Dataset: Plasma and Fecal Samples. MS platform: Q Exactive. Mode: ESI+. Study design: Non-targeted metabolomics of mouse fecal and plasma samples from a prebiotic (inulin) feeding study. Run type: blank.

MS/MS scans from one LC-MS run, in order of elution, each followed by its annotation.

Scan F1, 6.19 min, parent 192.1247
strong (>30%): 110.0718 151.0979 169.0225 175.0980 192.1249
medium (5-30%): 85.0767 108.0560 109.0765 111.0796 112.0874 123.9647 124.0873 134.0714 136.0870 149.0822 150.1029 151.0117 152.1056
Composition C9H14N5+; not identified further. Confidence 0.99.
Peak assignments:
85.0767 C4H9N2+ (loss of C5H5N3)
108.0560 C5H6N3+ (loss of C4H8N2)
109.0765 C6H9N2+ (loss of C3H5N3)
110.0718 C5H8N3+ (loss of C4H6N2)
112.0874 C5H10N3+ (loss of C4H4N2)
124.0873 C6H10N3+ (loss of C3H4N2)
134.0714 C7H8N3+ (loss of C2H6N2)
136.0870 C7H10N3+ (loss of C2H4N2)
149.0822 C7H9N4+ (loss of C2H5N)
150.1029 C8H12N3+ (loss of CH2N2)
151.0979 C7H11N4+ (loss of C2H3N)
152.1056 C7H12N4+•
175.0980 C9H11N4+ (loss of NH3)
192.1249 C9H14N5+ (precursor)

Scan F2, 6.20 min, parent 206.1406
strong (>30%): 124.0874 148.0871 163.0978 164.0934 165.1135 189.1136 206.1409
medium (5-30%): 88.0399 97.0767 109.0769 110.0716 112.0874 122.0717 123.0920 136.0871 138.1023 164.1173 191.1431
Composition C10H16N5+; not identified further. Confidence 0.97.
Peak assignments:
97.0767 C5H9N2+ (loss of C5H7N3)
109.0769 C6H9N2+ (loss of C4H7N3)
110.0716 C5H8N3+ (loss of C5H8N2)
112.0874 C5H10N3+ (loss of C5H6N2)
122.0717 C6H8N3+ (loss of C4H8N2)
123.0920 C7H11N2+ (loss of C3H5N3)
124.0874 C6H10N3+ (loss of C4H6N2)
136.0871 C7H10N3+ (loss of C3H6N2)
138.1023 C7H12N3+ (loss of C3H4N2)
148.0871 C8H10N3+ (loss of C2H6N2)
163.0978 C8H11N4+ (loss of C2H5N)
164.0934 C7H10N5+ (loss of C3H6)
165.1135 C8H13N4+ (loss of C2H3N)
189.1136 C10H13N4+ (loss of NH3)
206.1409 C10H16N5+ (precursor)

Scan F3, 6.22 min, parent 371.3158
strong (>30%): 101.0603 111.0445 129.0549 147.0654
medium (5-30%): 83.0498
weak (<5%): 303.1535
Di(2-ethylhexyl) adipate, C22H42O4, [M+H]+, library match (level 2). SMILES CCCCC(CC)COC(=O)CCCCC(=O)OCC(CC)CCCC.
Peak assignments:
83.0498 C5H7O+
101.0603 C5H9O2+
111.0445 C6H7O2+
129.0549 C6H9O3+
147.0654 C6H11O4+

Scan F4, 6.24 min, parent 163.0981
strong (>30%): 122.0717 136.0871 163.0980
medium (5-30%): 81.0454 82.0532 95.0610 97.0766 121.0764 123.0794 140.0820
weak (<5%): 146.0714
Composition C8H11N4+; not identified further. Confidence 1.00.
Peak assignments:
81.0454 C4H5N2+ (loss of C4H6N2)
95.0610 C5H7N2+ (loss of C3H4N2)
97.0766 C5H9N2+ (loss of C3H2N2)
121.0764 C7H9N2+ (loss of CH2N2)
122.0717 C6H8N3+ (loss of C2H3N)
123.0794 C6H9N3+•
136.0871 C7H10N3+ (loss of HCN)
146.0714 C8H8N3+ (loss of NH3)
163.0980 C8H11N4+ (precursor)

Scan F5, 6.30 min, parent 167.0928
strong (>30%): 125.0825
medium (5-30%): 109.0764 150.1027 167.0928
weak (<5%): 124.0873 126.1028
Ion C7H11N4O+, likely [M+H]+ of C7H10N4O; structure open. Likely class: Organonitrogen compounds. Confidence 0.94.
Peak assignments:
109.0764 C6H9N2+ (loss of CH2N2O)
124.0873 C6H10N3+ (loss of HNCO)
125.0825 C5H9N4+ (loss of C2H2O)
167.0928 C7H11N4O+ (precursor)
Chance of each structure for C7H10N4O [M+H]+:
0.06 CC(=O)Nc1nc(C)nc(C)n1 (in silico)
0.05 CC(=O)Nc1nnc(C)c(C)n1 (in silico)
0.04 N-[6-(methylamino)pyrimidin-4-yl]acetamide, CNc1cc(NC(C)=O)ncn1
0.85 not listed

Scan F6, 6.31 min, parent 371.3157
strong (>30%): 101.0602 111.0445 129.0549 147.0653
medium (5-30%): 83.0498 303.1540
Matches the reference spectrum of Di(2-ethylhexyl) adipate. Formula C22H42O4, ion [M+H]+, structure CCCCC(CC)COC(=O)CCCCC(=O)OCC(CC)CCCC. Regioisomers cannot be ruled out by MS2.
Peak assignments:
83.0498 C5H7O+
101.0602 C5H9O2+
111.0445 C6H7O2+
129.0549 C6H9O3+
147.0653 C6H11O4+

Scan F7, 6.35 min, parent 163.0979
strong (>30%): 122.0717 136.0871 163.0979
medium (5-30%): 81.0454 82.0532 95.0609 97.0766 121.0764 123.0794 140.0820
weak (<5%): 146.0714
Composition C8H11N4+; not identified further. Confidence 1.00.
Peak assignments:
81.0454 C4H5N2+ (loss of C4H6N2)
95.0609 C5H7N2+ (loss of C3H4N2)
97.0766 C5H9N2+ (loss of C3H2N2)
121.0764 C7H9N2+ (loss of CH2N2)
122.0717 C6H8N3+ (loss of C2H3N)
123.0794 C6H9N3+•
136.0871 C7H10N3+ (loss of HCN)
146.0714 C8H8N3+ (loss of NH3)
163.0979 C8H11N4+ (precursor)

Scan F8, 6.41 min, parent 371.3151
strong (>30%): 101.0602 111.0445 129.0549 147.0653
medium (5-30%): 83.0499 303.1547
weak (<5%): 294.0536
Level 3: C22H42O4 | [M+H]+ | Di(2-ethylhexyl) adipate or isomer | CCCCC(CC)COC(=O)CCCCC(=O)OCC(CC)CCCC.
Peak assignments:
83.0499 C5H7O+
101.0602 C5H9O2+
111.0445 C6H7O2+
129.0549 C6H9O3+
147.0653 C6H11O4+

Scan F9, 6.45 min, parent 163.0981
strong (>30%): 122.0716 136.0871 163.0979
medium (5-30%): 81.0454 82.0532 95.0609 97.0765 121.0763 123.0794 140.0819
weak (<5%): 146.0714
Composition C8H11N4+; not identified further. Confidence 1.00.
Peak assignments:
81.0454 C4H5N2+ (loss of C4H6N2)
95.0609 C5H7N2+ (loss of C3H4N2)
97.0765 C5H9N2+ (loss of C3H2N2)
121.0763 C7H9N2+ (loss of CH2N2)
122.0716 C6H8N3+ (loss of C2H3N)
123.0794 C6H9N3+•
136.0871 C7H10N3+ (loss of HCN)
146.0714 C8H8N3+ (loss of NH3)
163.0979 C8H11N4+ (precursor)

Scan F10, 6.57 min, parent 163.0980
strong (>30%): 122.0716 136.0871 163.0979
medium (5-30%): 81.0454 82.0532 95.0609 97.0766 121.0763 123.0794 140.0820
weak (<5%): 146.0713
Composition C8H11N4+; not identified further. Confidence 1.00.
Peak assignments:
81.0454 C4H5N2+ (loss of C4H6N2)
95.0609 C5H7N2+ (loss of C3H4N2)
97.0766 C5H9N2+ (loss of C3H2N2)
121.0763 C7H9N2+ (loss of CH2N2)
122.0716 C6H8N3+ (loss of C2H3N)
123.0794 C6H9N3+•
136.0871 C7H10N3+ (loss of HCN)
146.0713 C8H8N3+ (loss of NH3)
163.0979 C8H11N4+ (precursor)

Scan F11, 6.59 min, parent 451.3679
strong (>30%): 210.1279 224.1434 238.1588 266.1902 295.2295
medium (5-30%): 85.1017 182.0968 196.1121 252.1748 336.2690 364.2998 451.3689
Not annotated.

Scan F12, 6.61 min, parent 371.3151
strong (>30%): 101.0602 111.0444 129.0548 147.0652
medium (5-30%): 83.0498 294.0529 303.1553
Level 3: C22H42O4 | [M+H]+ | Di(2-ethylhexyl) adipate or isomer | CCCCC(CC)COC(=O)CCCCC(=O)OCC(CC)CCCC.
Peak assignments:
83.0498 C5H7O+
101.0602 C5H9O2+
111.0444 C6H7O2+
129.0548 C6H9O3+
147.0652 C6H11O4+

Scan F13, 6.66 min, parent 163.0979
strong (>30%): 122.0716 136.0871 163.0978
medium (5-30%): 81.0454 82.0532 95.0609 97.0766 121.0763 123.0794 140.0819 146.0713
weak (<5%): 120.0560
Composition C8H11N4+; not identified further. Confidence 1.00.
Peak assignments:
81.0454 C4H5N2+ (loss of C4H6N2)
95.0609 C5H7N2+ (loss of C3H4N2)
97.0766 C5H9N2+ (loss of C3H2N2)
120.0560 C6H6N3+ (loss of C2H5N)
121.0763 C7H9N2+ (loss of CH2N2)
122.0716 C6H8N3+ (loss of C2H3N)
123.0794 C6H9N3+•
136.0871 C7H10N3+ (loss of HCN)
146.0713 C8H8N3+ (loss of NH3)
163.0978 C8H11N4+ (precursor)

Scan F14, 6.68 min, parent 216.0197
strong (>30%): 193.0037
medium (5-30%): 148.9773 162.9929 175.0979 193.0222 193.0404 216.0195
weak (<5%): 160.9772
Unassigned.

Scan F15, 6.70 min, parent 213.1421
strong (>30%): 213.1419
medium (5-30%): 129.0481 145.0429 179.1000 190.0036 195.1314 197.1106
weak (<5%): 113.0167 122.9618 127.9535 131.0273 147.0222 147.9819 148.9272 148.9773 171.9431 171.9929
Not annotated.

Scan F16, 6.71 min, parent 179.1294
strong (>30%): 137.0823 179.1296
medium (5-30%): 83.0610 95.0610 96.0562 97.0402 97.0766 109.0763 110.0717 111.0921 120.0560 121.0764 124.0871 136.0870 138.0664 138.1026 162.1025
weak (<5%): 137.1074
Composition C9H15N4+; not identified further. Confidence 0.99.
Peak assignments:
83.0610 C4H7N2+ (loss of C5H8N2)
95.0610 C5H7N2+ (loss of C4H8N2)
96.0562 C4H6N3+ (loss of C5H9N)
97.0766 C5H9N2+ (loss of C4H6N2)
109.0763 C6H9N2+ (loss of C3H6N2)
110.0717 C5H8N3+ (loss of C4H7N)
111.0921 C6H11N2+ (loss of C3H4N2)
120.0560 C6H6N3+ (loss of C3H9N)
121.0764 C7H9N2+ (loss of C2H6N2)
124.0871 C6H10N3+ (loss of C3H5N)
136.0870 C7H10N3+ (loss of C2H5N)
137.0823 C6H9N4+ (loss of C3H6)
137.1074 C8H13N2+ (loss of CH2N2)
138.1026 C7H12N3+ (loss of C2H3N)
162.1025 C9H12N3+ (loss of NH3)
179.1296 C9H15N4+ (precursor)

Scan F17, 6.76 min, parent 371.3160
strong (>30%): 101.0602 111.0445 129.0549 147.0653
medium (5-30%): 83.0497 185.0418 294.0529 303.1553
Formula C22H42O4, ion [M+H]+. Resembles Di(2-ethylhexyl) adipate (CCCCC(CC)COC(=O)CCCCC(=O)OCC(CC)CCCC) but not peak for peak; possibly an isomer.
Peak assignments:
83.0497 C5H7O+
101.0602 C5H9O2+
111.0445 C6H7O2+
129.0549 C6H9O3+
147.0653 C6H11O4+

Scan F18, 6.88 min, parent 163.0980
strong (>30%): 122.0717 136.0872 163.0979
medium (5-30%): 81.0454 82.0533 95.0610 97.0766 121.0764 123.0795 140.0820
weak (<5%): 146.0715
Composition C8H11N4+; not identified further. Confidence 1.00.
Peak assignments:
81.0454 C4H5N2+ (loss of C4H6N2)
95.0610 C5H7N2+ (loss of C3H4N2)
97.0766 C5H9N2+ (loss of C3H2N2)
121.0764 C7H9N2+ (loss of CH2N2)
122.0717 C6H8N3+ (loss of C2H3N)
123.0795 C6H9N3+•
136.0872 C7H10N3+ (loss of HCN)
146.0715 C8H8N3+ (loss of NH3)
163.0979 C8H11N4+ (precursor)

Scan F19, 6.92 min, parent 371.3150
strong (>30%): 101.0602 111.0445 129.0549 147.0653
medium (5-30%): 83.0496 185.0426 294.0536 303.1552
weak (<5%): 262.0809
C22H42O4, [M+H]+: Di(2-ethylhexyl) adipate or an isomer (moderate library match). CCCCC(CC)COC(=O)CCCCC(=O)OCC(CC)CCCC.
Peak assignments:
83.0496 C5H7O+
101.0602 C5H9O2+
111.0445 C6H7O2+
129.0549 C6H9O3+
147.0653 C6H11O4+

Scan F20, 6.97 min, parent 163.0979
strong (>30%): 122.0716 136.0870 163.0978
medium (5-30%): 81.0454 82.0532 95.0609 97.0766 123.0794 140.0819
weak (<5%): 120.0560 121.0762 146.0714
Composition C8H11N4+; not identified further. Confidence 1.00.
Peak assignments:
81.0454 C4H5N2+ (loss of C4H6N2)
95.0609 C5H7N2+ (loss of C3H4N2)
97.0766 C5H9N2+ (loss of C3H2N2)
120.0560 C6H6N3+ (loss of C2H5N)
121.0762 C7H9N2+ (loss of CH2N2)
122.0716 C6H8N3+ (loss of C2H3N)
123.0794 C6H9N3+•
136.0870 C7H10N3+ (loss of HCN)
146.0714 C8H8N3+ (loss of NH3)
163.0978 C8H11N4+ (precursor)

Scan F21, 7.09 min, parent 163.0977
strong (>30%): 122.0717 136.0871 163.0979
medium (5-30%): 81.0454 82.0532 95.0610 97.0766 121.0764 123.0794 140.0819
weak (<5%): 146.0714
Composition C8H11N4+; not identified further. Confidence 1.00.
Peak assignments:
81.0454 C4H5N2+ (loss of C4H6N2)
95.0610 C5H7N2+ (loss of C3H4N2)
97.0766 C5H9N2+ (loss of C3H2N2)
121.0764 C7H9N2+ (loss of CH2N2)
122.0717 C6H8N3+ (loss of C2H3N)
123.0794 C6H9N3+•
136.0871 C7H10N3+ (loss of HCN)
146.0714 C8H8N3+ (loss of NH3)
163.0979 C8H11N4+ (precursor)

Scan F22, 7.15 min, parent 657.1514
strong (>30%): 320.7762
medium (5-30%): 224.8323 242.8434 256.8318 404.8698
Not annotated.

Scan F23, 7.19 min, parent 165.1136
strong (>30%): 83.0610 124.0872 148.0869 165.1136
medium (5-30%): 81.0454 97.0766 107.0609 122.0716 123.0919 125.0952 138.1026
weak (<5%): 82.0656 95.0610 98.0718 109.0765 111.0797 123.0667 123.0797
Composition C8H13N4+; not identified further. Confidence 1.00.
Peak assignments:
81.0454 C4H5N2+ (loss of C4H8N2)
82.0656 C5H8N+ (loss of C3H5N3)
83.0610 C4H7N2+ (loss of C4H6N2)
95.0610 C5H7N2+ (loss of C3H6N2)
97.0766 C5H9N2+ (loss of C3H4N2)
98.0718 C4H8N3+ (loss of C4H5N)
107.0609 C6H7N2+ (loss of C2H6N2)
109.0765 C6H9N2+ (loss of C2H4N2)
122.0716 C6H8N3+ (loss of C2H5N)
123.0667 C5H7N4+ (loss of C3H6)
123.0919 C7H11N2+ (loss of CH2N2)
124.0872 C6H10N3+ (loss of C2H3N)
138.1026 C7H12N3+ (loss of HCN)
148.0869 C8H10N3+ (loss of NH3)
165.1136 C8H13N4+ (precursor)

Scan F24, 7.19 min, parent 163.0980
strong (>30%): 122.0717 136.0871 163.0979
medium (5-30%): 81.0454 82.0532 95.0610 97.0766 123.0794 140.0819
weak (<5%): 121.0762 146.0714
Composition C8H11N4+; not identified further. Confidence 1.00.
Peak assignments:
81.0454 C4H5N2+ (loss of C4H6N2)
95.0610 C5H7N2+ (loss of C3H4N2)
97.0766 C5H9N2+ (loss of C3H2N2)
121.0762 C7H9N2+ (loss of CH2N2)
122.0717 C6H8N3+ (loss of C2H3N)
123.0794 C6H9N3+•
136.0871 C7H10N3+ (loss of HCN)
146.0714 C8H8N3+ (loss of NH3)
163.0979 C8H11N4+ (precursor)

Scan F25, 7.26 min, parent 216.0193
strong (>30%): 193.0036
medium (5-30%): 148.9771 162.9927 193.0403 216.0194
Unknown.

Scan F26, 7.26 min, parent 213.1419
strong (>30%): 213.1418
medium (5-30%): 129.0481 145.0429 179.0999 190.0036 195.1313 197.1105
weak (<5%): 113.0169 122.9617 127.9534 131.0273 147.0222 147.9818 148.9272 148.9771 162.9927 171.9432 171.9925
No annotation.

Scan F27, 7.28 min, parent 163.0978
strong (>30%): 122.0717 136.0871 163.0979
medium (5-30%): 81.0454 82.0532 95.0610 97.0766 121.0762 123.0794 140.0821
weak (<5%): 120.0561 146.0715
Composition C8H11N4+; not identified further. Confidence 1.00.
Peak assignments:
81.0454 C4H5N2+ (loss of C4H6N2)
95.0610 C5H7N2+ (loss of C3H4N2)
97.0766 C5H9N2+ (loss of C3H2N2)
120.0561 C6H6N3+ (loss of C2H5N)
121.0762 C7H9N2+ (loss of CH2N2)
122.0717 C6H8N3+ (loss of C2H3N)
123.0794 C6H9N3+•
136.0871 C7H10N3+ (loss of HCN)
146.0715 C8H8N3+ (loss of NH3)
163.0979 C8H11N4+ (precursor)

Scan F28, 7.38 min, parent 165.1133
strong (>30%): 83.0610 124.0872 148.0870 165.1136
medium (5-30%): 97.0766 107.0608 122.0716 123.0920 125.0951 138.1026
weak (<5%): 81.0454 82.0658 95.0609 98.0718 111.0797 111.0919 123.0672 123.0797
Composition C8H13N4+; not identified further. Confidence 1.00.
Peak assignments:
81.0454 C4H5N2+ (loss of C4H8N2)
82.0658 C5H8N+ (loss of C3H5N3)
83.0610 C4H7N2+ (loss of C4H6N2)
95.0609 C5H7N2+ (loss of C3H6N2)
97.0766 C5H9N2+ (loss of C3H4N2)
98.0718 C4H8N3+ (loss of C4H5N)
107.0608 C6H7N2+ (loss of C2H6N2)
111.0919 C6H11N2+ (loss of C2H2N2)
122.0716 C6H8N3+ (loss of C2H5N)
123.0672 C5H7N4+ (loss of C3H6)
123.0920 C7H11N2+ (loss of CH2N2)
124.0872 C6H10N3+ (loss of C2H3N)
138.1026 C7H12N3+ (loss of HCN)
148.0870 C8H10N3+ (loss of NH3)
165.1136 C8H13N4+ (precursor)

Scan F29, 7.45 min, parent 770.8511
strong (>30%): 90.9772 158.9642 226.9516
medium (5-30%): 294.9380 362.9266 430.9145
Unknown.
